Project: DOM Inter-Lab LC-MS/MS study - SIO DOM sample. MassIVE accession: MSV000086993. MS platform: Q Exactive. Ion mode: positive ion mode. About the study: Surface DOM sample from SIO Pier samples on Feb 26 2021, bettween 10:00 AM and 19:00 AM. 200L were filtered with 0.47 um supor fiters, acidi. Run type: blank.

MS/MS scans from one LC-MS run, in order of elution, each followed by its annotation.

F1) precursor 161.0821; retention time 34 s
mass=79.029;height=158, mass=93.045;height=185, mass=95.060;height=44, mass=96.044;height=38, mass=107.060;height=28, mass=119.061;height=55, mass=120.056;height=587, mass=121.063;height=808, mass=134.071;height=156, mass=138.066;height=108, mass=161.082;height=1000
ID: Ion formula C8H9N4+; adduct and structure open. Confidence 1.00.
Annotated peaks: 79.029 C4H3N2+ loss of C4H6N2 | 93.045 C5H5N2+ loss of C3H4N2 | 95.060 C5H7N2+ loss of C3H2N2 | 119.061 C7H7N2+ loss of CH2N2 | 120.056 C6H6N3+ loss of C2H3N | 134.071 C7H8N3+ loss of HCN | 161.082 C8H9N4+ (precursor)

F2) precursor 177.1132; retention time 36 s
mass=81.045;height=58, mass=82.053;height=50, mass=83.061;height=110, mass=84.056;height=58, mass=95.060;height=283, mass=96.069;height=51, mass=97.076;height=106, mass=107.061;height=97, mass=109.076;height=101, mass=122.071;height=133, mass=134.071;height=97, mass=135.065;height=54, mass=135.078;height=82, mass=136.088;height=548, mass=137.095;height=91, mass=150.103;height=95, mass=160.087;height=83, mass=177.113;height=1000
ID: Ion formula C9H13N4+; adduct and structure open. Confidence 0.93.
Annotated peaks: 81.045 C4H5N2+ loss of C5H8N2 | 83.061 C4H7N2+ loss of C5H6N2 | 84.056 C3H6N3+ loss of C6H7N | 95.060 C5H7N2+ loss of C4H6N2 | 97.076 C5H9N2+ loss of C4H4N2 | 107.061 C6H7N2+ loss of C3H6N2 | 109.076 C6H9N2+ loss of C3H4N2 | 122.071 C6H8N3+ loss of C3H5N | 134.071 C7H8N3+ loss of C2H5N | 135.065 C6H7N4+ loss of C3H6 | 136.088 C7H10N3+ loss of C2H3N | 150.103 C8H12N3+ loss of HCN | 160.087 C9H10N3+ loss of NH3 | 177.113 C9H13N4+ (precursor)

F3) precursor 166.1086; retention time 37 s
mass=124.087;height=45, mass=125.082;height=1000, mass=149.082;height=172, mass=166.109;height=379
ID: Ion formula C7H12N5+; adduct and structure open. Confidence 1.00.
Annotated peaks: 124.087 C6H10N3+ loss of CH2N2 | 125.082 C5H9N4+ loss of C2H3N | 149.082 C7H9N4+ loss of NH3 | 166.109 C7H12N5+ (precursor)

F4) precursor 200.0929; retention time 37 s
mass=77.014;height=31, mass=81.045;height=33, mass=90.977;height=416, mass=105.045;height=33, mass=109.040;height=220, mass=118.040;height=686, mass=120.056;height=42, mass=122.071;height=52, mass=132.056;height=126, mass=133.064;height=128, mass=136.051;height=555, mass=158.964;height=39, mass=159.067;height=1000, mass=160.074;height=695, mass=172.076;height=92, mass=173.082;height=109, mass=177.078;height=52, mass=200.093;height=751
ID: Ion formula C10H10N5+; adduct and structure open. Confidence 0.93.
Annotated peaks: 118.040 C6H4N3+ loss of C4H6N2 | 120.056 C6H6N3+ loss of C4H4N2 | 122.071 C6H8N3+ loss of C4H2N2 | 132.056 C7H6N3+ loss of C3H4N2 | 159.067 C8H7N4+ loss of C2H3N | 173.082 C9H9N4+ loss of HCN | 200.093 C10H10N5+ (precursor)

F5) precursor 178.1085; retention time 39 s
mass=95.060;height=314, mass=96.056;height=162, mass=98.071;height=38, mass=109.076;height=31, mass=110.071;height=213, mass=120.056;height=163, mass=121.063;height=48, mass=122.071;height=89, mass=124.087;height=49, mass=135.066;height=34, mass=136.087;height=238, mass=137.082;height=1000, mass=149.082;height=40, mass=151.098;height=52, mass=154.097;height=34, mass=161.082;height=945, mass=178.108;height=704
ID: Ion formula C8H12N5+; adduct and structure open. Confidence 1.00.
Annotated peaks: 95.060 C5H7N2+ loss of C3H5N3 | 96.056 C4H6N3+ loss of C4H6N2 | 110.071 C5H8N3+ loss of C3H4N2 | 120.056 C6H6N3+ loss of C2H6N2 | 122.071 C6H8N3+ loss of C2H4N2 | 124.087 C6H10N3+ loss of C2H2N2 | 136.087 C7H10N3+ loss of CH2N2 | 137.082 C6H9N4+ loss of C2H3N | 151.098 C7H11N4+ loss of HCN | 161.082 C8H9N4+ loss of NH3 | 178.108 C8H12N5+ (precursor)

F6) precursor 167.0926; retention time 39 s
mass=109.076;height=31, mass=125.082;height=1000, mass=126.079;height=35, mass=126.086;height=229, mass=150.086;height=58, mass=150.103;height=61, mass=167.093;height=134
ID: C7H11N4O+; most likely C7H10N4O as [M+H]+. No structure assigned. Likely class: Organonitrogen compounds. Confidence 0.93.
Possible structures for C7H10N4O [M+H]+ (probability): CC(=O)Nc1nc(C)nc(C)n1 (in silico) (0.06) | CC(=O)Nc1nnc(C)c(C)n1 (in silico) (0.05) | N-[6-(methylamino)pyrimidin-4-yl]acetamide, CNc1cc(NC(C)=O)ncn1 (0.04) | not listed (0.85)
Annotated peaks: 125.082 C5H9N4+ loss of C2H2O | 167.093 C7H11N4O+ (precursor)

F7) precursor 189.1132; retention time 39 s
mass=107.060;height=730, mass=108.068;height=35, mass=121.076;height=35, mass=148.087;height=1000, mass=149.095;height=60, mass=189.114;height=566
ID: Ion formula C10H13N4+; adduct and structure open. Confidence 0.99.
Annotated peaks: 107.060 C6H7N2+ loss of C4H6N2 | 148.087 C8H10N3+ loss of C2H3N | 189.114 C10H13N4+ (precursor)

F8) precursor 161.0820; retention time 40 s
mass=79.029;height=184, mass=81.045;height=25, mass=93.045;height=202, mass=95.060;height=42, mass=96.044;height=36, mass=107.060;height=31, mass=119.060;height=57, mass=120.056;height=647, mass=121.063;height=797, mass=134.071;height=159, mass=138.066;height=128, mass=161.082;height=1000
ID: Ion formula C8H9N4+; adduct and structure open. Confidence 1.00.
Annotated peaks: 79.029 C4H3N2+ loss of C4H6N2 | 93.045 C5H5N2+ loss of C3H4N2 | 95.060 C5H7N2+ loss of C3H2N2 | 119.060 C7H7N2+ loss of CH2N2 | 120.056 C6H6N3+ loss of C2H3N | 134.071 C7H8N3+ loss of HCN | 161.082 C8H9N4+ (precursor)

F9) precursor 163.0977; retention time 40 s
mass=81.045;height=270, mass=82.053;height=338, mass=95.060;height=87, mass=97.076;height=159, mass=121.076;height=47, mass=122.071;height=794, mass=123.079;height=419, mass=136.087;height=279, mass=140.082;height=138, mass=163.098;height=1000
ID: Ion formula C8H11N4+; adduct and structure open. Confidence 1.00.
Annotated peaks: 81.045 C4H5N2+ loss of C4H6N2 | 95.060 C5H7N2+ loss of C3H4N2 | 97.076 C5H9N2+ loss of C3H2N2 | 121.076 C7H9N2+ loss of CH2N2 | 122.071 C6H8N3+ loss of C2H3N | 136.087 C7H10N3+ loss of HCN | 163.098 C8H11N4+ (precursor)

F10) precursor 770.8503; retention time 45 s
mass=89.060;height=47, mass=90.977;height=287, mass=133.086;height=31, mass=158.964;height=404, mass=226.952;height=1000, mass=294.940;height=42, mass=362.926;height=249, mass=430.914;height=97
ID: Unknown.

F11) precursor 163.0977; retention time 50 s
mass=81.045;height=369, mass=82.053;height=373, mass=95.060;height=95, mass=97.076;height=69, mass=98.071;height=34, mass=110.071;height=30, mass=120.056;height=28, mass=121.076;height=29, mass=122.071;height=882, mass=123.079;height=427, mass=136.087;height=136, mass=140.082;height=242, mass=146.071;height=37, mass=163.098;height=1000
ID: Ion formula C8H11N4+; adduct and structure open. Confidence 1.00.
Annotated peaks: 81.045 C4H5N2+ loss of C4H6N2 | 95.060 C5H7N2+ loss of C3H4N2 | 97.076 C5H9N2+ loss of C3H2N2 | 122.071 C6H8N3+ loss of C2H3N | 136.087 C7H10N3+ loss of HCN | 146.071 C8H8N3+ loss of NH3

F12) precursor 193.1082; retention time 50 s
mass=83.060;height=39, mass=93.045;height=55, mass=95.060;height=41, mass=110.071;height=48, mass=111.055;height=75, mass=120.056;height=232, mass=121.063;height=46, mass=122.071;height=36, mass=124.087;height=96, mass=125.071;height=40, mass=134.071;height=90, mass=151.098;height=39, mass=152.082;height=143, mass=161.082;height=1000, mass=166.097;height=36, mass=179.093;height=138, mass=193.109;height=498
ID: Ion formula C9H13N4O+; adduct and structure open. Possibly formed in the source. Confidence 0.99.
Annotated peaks: 93.045 C5H5N2+ | 95.060 C5H7N2+ loss of C4H6N2O | 110.071 C5H8N3+ loss of C4H5NO | 111.055 C5H7N2O+ loss of C4H6N2 | 120.056 C6H6N3+ loss of C3H7NO | 124.087 C6H10N3+ loss of C3H3NO | 134.071 C7H8N3+ loss of C2H5NO | 152.082 C7H10N3O+ loss of C2H3N | 161.082 C8H9N4+ loss of CH4O | 179.093 C8H11N4O+ loss of CH2 | 193.109 C9H13N4O+ (precursor)

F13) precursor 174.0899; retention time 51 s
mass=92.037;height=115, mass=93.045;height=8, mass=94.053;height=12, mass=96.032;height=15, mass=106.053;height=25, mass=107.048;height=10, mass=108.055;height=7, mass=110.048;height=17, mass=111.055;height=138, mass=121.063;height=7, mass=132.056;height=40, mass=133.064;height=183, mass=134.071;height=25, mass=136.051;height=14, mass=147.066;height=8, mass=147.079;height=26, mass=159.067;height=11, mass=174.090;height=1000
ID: Unassigned.

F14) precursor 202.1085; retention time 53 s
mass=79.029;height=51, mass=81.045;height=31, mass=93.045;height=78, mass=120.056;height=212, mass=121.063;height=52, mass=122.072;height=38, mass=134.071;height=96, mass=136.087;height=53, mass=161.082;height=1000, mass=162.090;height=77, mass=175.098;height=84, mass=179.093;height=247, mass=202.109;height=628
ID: Ion formula C10H12N5+; adduct and structure open. Confidence 0.99.
Annotated peaks: 79.029 C4H3N2+ | 93.045 C5H5N2+ | 120.056 C6H6N3+ loss of C4H6N2 | 134.071 C7H8N3+ loss of C3H4N2 | 136.087 C7H10N3+ loss of C3H2N2 | 161.082 C8H9N4+ loss of C2H3N | 175.098 C9H11N4+ loss of HCN | 202.109 C10H12N5+ (precursor)

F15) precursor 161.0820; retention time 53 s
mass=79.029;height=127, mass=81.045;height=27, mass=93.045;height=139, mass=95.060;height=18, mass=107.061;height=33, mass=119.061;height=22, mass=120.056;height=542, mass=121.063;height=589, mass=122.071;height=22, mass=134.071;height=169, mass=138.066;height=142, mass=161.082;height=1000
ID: Ion formula C8H9N4+; adduct and structure open. Confidence 1.00.
Annotated peaks: 79.029 C4H3N2+ loss of C4H6N2 | 81.045 C4H5N2+ loss of C4H4N2 | 93.045 C5H5N2+ loss of C3H4N2 | 107.061 C6H7N2+ loss of C2H2N2 | 120.056 C6H6N3+ loss of C2H3N | 134.071 C7H8N3+ loss of HCN | 161.082 C8H9N4+ (precursor)

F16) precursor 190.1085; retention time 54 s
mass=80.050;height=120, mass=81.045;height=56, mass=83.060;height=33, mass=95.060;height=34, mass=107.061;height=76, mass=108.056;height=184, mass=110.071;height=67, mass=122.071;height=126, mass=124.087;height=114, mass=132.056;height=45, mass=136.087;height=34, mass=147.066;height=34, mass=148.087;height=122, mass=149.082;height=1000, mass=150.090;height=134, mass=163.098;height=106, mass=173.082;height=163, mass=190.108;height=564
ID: Ion formula C9H12N5+; adduct and structure open. Confidence 0.99.
Annotated peaks: 80.050 C5H6N+ | 81.045 C4H5N2+ | 107.061 C6H7N2+ loss of C3H5N3 | 108.056 C5H6N3+ loss of C4H6N2 | 110.071 C5H8N3+ loss of C4H4N2 | 122.071 C6H8N3+ loss of C3H4N2 | 124.087 C6H10N3+ loss of C3H2N2 | 132.056 C7H6N3+ loss of C2H6N2 | 148.087 C8H10N3+ loss of CH2N2 | 149.082 C7H9N4+ loss of C2H3N | 163.098 C8H11N4+ loss of HCN | 173.082 C9H9N4+ loss of NH3 | 190.108 C9H12N5+ (precursor)

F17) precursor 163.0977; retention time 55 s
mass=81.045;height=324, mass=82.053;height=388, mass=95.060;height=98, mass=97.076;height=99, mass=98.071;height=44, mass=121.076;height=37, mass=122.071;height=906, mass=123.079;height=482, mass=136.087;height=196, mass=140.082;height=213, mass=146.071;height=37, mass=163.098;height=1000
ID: Ion formula C8H11N4+; adduct and structure open. Confidence 1.00.
Annotated peaks: 81.045 C4H5N2+ loss of C4H6N2 | 95.060 C5H7N2+ loss of C3H4N2 | 97.076 C5H9N2+ loss of C3H2N2 | 98.071 C4H8N3+ loss of C4H3N | 121.076 C7H9N2+ loss of CH2N2 | 122.071 C6H8N3+ loss of C2H3N | 136.087 C7H10N3+ loss of HCN | 146.071 C8H8N3+ loss of NH3 | 163.098 C8H11N4+ (precursor)

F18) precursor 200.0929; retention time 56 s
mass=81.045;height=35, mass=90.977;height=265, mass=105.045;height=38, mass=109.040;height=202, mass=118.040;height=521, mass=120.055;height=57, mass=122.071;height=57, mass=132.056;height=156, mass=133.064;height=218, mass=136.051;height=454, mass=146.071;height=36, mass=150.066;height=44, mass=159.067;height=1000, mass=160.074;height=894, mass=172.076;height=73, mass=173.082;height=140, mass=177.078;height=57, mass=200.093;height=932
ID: Ion formula C10H10N5+; adduct and structure open. Confidence 0.93.
Annotated peaks: 118.040 C6H4N3+ loss of C4H6N2 | 120.055 C6H6N3+ loss of C4H4N2 | 122.071 C6H8N3+ loss of C4H2N2 | 132.056 C7H6N3+ loss of C3H4N2 | 159.067 C8H7N4+ loss of C2H3N | 173.082 C9H9N4+ loss of HCN | 200.093 C10H10N5+ (precursor)

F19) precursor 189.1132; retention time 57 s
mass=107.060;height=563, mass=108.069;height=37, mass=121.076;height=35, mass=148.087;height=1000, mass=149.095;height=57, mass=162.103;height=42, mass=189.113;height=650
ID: Ion formula C10H13N4+; adduct and structure open. Confidence 0.99.
Annotated peaks: 107.060 C6H7N2+ loss of C4H6N2 | 148.087 C8H10N3+ loss of C2H3N | 162.103 C9H12N3+ loss of HCN | 189.113 C10H13N4+ (precursor)

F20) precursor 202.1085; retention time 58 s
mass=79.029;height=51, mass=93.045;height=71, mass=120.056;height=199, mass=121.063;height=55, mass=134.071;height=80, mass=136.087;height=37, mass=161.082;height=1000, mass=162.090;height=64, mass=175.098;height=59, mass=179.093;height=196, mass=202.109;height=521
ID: Ion formula C10H12N5+; adduct and structure open. Confidence 0.99.
Annotated peaks: 79.029 C4H3N2+ | 93.045 C5H5N2+ | 120.056 C6H6N3+ loss of C4H6N2 | 134.071 C7H8N3+ loss of C3H4N2 | 161.082 C8H9N4+ loss of C2H3N | 175.098 C9H11N4+ loss of HCN | 202.109 C10H12N5+ (precursor)

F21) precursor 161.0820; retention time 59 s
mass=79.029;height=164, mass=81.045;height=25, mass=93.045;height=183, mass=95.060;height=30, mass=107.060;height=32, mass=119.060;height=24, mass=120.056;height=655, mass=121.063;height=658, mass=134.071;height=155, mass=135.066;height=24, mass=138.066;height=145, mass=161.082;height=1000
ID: Ion formula C8H9N4+; adduct and structure open. Confidence 1.00.
Annotated peaks: 79.029 C4H3N2+ loss of C4H6N2 | 93.045 C5H5N2+ loss of C3H4N2 | 95.060 C5H7N2+ loss of C3H2N2 | 107.060 C6H7N2+ loss of C2H2N2 | 120.056 C6H6N3+ loss of C2H3N | 134.071 C7H8N3+ loss of HCN | 161.082 C8H9N4+ (precursor)

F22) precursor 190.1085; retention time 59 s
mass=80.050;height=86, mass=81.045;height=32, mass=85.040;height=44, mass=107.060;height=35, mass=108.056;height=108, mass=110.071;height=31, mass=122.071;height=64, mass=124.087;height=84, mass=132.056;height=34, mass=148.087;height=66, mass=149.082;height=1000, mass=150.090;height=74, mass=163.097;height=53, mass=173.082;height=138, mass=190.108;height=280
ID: Ion formula C9H12N5+; adduct and structure open. Confidence 0.99.
Annotated peaks: 80.050 C5H6N+ | 108.056 C5H6N3+ loss of C4H6N2 | 122.071 C6H8N3+ loss of C3H4N2 | 124.087 C6H10N3+ loss of C3H2N2 | 148.087 C8H10N3+ loss of CH2N2 | 149.082 C7H9N4+ loss of C2H3N | 163.097 C8H11N4+ loss of HCN | 173.082 C9H9N4+ loss of NH3 | 190.108 C9H12N5+ (precursor)

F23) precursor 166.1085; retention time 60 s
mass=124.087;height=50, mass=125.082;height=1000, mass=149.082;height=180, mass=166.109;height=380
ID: Ion formula C7H12N5+; adduct and structure open. Confidence 1.00.
Annotated peaks: 124.087 C6H10N3+ loss of CH2N2 | 125.082 C5H9N4+ loss of C2H3N | 149.082 C7H9N4+ loss of NH3 | 166.109 C7H12N5+ (precursor)

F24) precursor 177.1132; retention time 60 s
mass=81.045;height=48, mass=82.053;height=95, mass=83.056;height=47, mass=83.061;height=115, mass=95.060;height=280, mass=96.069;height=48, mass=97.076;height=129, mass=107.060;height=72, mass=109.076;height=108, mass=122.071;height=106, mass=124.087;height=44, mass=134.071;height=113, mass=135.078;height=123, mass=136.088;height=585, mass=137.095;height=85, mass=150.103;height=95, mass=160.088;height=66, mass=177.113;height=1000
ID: Ion formula C9H13N4+; adduct and structure open. Confidence 1.00.
Annotated peaks: 81.045 C4H5N2+ loss of C5H8N2 | 83.061 C4H7N2+ loss of C5H6N2 | 95.060 C5H7N2+ loss of C4H6N2 | 97.076 C5H9N2+ loss of C4H4N2 | 107.060 C6H7N2+ loss of C3H6N2 | 109.076 C6H9N2+ loss of C3H4N2 | 122.071 C6H8N3+ loss of C3H5N | 124.087 C6H10N3+ loss of C3H3N | 134.071 C7H8N3+ loss of C2H5N | 136.088 C7H10N3+ loss of C2H3N | 150.103 C8H12N3+ loss of HCN | 160.088 C9H10N3+ loss of NH3 | 177.113 C9H13N4+ (precursor)

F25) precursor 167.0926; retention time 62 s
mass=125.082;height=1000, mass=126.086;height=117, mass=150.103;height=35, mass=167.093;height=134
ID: C7H11N4O+; most likely C7H10N4O as [M+H]+. No structure assigned. Likely class: Organonitrogen compounds. Confidence 0.93.
Possible structures for C7H10N4O [M+H]+ (probability): CC(=O)Nc1nc(C)nc(C)n1 (in silico) (0.06) | CC(=O)Nc1nnc(C)c(C)n1 (in silico) (0.05) | N-[6-(methylamino)pyrimidin-4-yl]acetamide, CNc1cc(NC(C)=O)ncn1 (0.04) | not listed (0.85)
Annotated peaks: 125.082 C5H9N4+ loss of C2H2O | 167.093 C7H11N4O+ (precursor)

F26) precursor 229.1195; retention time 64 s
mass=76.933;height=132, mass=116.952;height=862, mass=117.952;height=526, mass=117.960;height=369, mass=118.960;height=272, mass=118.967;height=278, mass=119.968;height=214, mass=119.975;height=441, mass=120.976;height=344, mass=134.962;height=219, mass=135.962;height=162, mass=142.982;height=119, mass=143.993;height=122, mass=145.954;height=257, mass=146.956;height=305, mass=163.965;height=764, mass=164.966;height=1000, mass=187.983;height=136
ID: No annotation.

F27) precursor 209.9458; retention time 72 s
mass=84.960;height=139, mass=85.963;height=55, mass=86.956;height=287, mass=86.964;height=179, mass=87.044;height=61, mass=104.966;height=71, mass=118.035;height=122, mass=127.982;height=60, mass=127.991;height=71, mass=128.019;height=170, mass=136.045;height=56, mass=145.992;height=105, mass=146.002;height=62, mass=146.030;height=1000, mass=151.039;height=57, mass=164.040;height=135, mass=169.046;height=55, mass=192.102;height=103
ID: Unknown.

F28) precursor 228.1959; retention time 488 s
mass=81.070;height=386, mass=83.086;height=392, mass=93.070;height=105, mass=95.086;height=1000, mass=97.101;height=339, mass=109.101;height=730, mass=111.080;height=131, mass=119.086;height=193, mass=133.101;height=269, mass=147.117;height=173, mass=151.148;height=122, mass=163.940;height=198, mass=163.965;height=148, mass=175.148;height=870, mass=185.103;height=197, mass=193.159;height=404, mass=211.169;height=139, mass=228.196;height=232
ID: Ion formula C13H26NO2+; adduct and structure open. Likely class: Fatty Acyls. Confidence 1.00.
Annotated peaks: 81.070 C6H9+ | 83.086 C6H11+ | 93.070 C7H9+ | 95.086 C7H11+ | 97.101 C7H13+ | 109.101 C8H13+ | 111.080 C7H11O+ | 119.086 C9H11+ | 133.101 C10H13+ loss of C3H13NO2 | 147.117 C11H15+ loss of C2H11NO2 | 151.148 C11H19+ loss of C2H7NO2 | 175.148 C13H19+ loss of 2 H2O + NH3 | 193.159 C13H21O+ loss of H2O + NH3 | 211.169 C13H23O2+ loss of NH3 | 228.196 C13H26NO2+ (precursor)

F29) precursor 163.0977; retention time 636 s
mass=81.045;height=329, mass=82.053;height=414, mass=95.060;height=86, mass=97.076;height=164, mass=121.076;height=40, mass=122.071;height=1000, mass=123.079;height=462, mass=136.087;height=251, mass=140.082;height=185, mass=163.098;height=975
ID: Ion formula C8H11N4+; adduct and structure open. Confidence 1.00.
Annotated peaks: 81.045 C4H5N2+ loss of C4H6N2 | 95.060 C5H7N2+ loss of C3H4N2 | 97.076 C5H9N2+ loss of C3H2N2 | 121.076 C7H9N2+ loss of CH2N2 | 122.071 C6H8N3+ loss of C2H3N | 136.087 C7H10N3+ loss of HCN | 163.098 C8H11N4+ (precursor)
